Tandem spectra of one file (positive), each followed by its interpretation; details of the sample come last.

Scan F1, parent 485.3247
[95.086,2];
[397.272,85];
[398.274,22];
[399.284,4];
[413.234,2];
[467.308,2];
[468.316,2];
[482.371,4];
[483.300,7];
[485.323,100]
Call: Likely formula C28H46O5 ([M+Na]+, ion C28H46NaO5+). Confidence 0.96. RT = 355 s.
Ranked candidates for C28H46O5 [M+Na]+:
CCCC(=O)OC1CCC2(C)C(C1)CC(O)C1C2CCC2(C)C(C(C)CCC(=O)O)CCC12 (in silico): 6%
CC(CCC(=O)OCC=CCO)C1CCC2C3CCC4CC(O)CCC4(C)C3CC(O)C12C: 4%
CCCC(=O)OC1CCC2(C)C(CCC3C2CC(O)C2(C)C(C(C)CCC(=O)O)CCC32)C1 (in silico): 4%
not listed: 86%

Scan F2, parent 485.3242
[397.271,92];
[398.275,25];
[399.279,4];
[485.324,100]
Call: Likely formula C28H46O5 ([M+Na]+, ion C28H46NaO5+). Confidence 0.97. RT = 358 s.
Ranked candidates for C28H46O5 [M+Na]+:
CCCC(=O)OC1CCC2(C)C(C1)CC(O)C1C2CCC2(C)C(C(C)CCC(=O)O)CCC12 (in silico): 6%
CC(CCC(=O)OCC=CCO)C1CCC2C3CCC4CC(O)CCC4(C)C3CC(O)C12C: 4%
CCCC(=O)OC1CCC2(C)C(CCC3C2CC(O)C2(C)C(C(C)CCC(=O)O)CCC32)C1 (in silico): 4%
not listed: 86%

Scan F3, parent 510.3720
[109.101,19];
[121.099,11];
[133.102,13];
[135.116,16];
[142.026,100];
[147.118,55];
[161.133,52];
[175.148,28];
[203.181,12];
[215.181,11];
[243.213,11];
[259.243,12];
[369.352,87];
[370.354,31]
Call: Level 2: C29H52NO4P | [M+H]+ | C12CCC(C(C)CCCC(C)C)C1(C)CCC1C2CC=C2CC(OP(=O)(O)OCCN)CCC21C. RT = 379 s.
Assigned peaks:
369.352 C27H45+ (*C1CCC2(C)C(=CCC3C2CCC2(C)C(C(C)CCCC(C)C)CCC32)C1)
259.243 C19H31+
175.148 C13H19+
161.133 C12H17+
147.118 C11H15+
142.026 C2H9NO4P+
135.116 C10H15+
133.102 C10H13+
109.101 C8H13+

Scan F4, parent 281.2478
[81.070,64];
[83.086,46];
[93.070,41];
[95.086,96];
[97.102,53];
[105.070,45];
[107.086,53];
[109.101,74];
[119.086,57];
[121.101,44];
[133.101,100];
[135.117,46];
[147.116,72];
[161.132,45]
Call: Composition C18H33O2+; not identified further. Class: Fatty Acyls. Confidence 1.00. RT = 394 s.
Assigned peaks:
147.116 C11H15+ (C7H18O2 lost)
135.117 C10H15+ (C8H18O2 lost)
133.101 C10H13+ (C8H20O2 lost)
121.101 C9H13+ (C9H20O2 lost)
119.086 C9H11+ (C9H22O2 lost)
109.101 C8H13+ (C10H20O2 lost)
107.086 C8H11+ (C10H22O2 lost)
105.070 C8H9+ (C10H24O2 lost)
97.102 C7H13+ (C11H20O2 lost)
95.086 C7H11+ (C11H22O2 lost)
93.070 C7H9+ (C11H24O2 lost)
83.086 C6H11+ (C12H22O2 lost)
81.070 C6H9+

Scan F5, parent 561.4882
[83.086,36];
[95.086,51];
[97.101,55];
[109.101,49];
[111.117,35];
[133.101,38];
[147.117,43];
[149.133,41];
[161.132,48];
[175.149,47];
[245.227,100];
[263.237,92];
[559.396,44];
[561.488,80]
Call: Composition C36H65O4+; not identified further. Class: Fatty Acyls. Confidence 1.00. RT = 396 s.
Assigned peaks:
561.488 C36H65O4+ (precursor)
263.237 C18H31O+
245.227 C18H29+
175.149 C13H19+
161.132 C12H17+
149.133 C11H17+
147.117 C11H15+
133.101 C10H13+
111.117 C8H15+
109.101 C8H13+
97.101 C7H13+
95.086 C7H11+
83.086 C6H11+

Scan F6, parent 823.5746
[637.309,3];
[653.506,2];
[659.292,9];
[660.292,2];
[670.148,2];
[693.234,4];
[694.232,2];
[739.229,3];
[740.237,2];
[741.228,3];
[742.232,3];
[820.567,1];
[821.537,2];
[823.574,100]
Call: No confident match or formula. RT = 410 s

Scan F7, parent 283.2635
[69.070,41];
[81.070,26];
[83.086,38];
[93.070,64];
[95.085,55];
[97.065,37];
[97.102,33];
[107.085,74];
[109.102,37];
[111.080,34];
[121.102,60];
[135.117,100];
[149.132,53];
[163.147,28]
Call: Likely formula C18H34O2 ([M+H]+, ion C18H35O2+). Class: Fatty Acyls. Confidence 0.86. RT = 424 s.
Assigned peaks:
149.132 C11H17+ (C7H18O2 lost)
135.117 C10H15+ (C8H20O2 lost)
121.102 C9H13+ (C9H22O2 lost)
111.080 C7H11O+ (C11H24O lost)
109.102 C8H13+ (C10H22O2 lost)
107.085 C8H11+ (C10H24O2 lost)
97.102 C7H13+ (C11H22O2 lost)
97.065 C6H9O+ (C12H26O lost)
95.085 C7H11+ (C11H24O2 lost)
93.070 C7H9+ (C11H26O2 lost)
83.086 C6H11+
81.070 C6H9+
69.070 C5H9+

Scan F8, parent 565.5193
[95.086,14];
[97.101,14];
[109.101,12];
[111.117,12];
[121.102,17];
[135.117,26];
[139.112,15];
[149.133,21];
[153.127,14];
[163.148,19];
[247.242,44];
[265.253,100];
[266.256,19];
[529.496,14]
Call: Composition C36H69O4+; not identified further. Class: Fatty Acyls. Confidence 1.00. RT = 427 s.
Assigned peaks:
529.496 C36H65O2+ (2 H2O lost)
265.253 C18H33O+
247.242 C18H31+
163.148 C12H19+
153.127 C10H17O+
149.133 C11H17+
139.112 C9H15O+
135.117 C10H15+
121.102 C9H13+
111.117 C8H15+
109.101 C8H13+
97.101 C7H13+
95.086 C7H11+
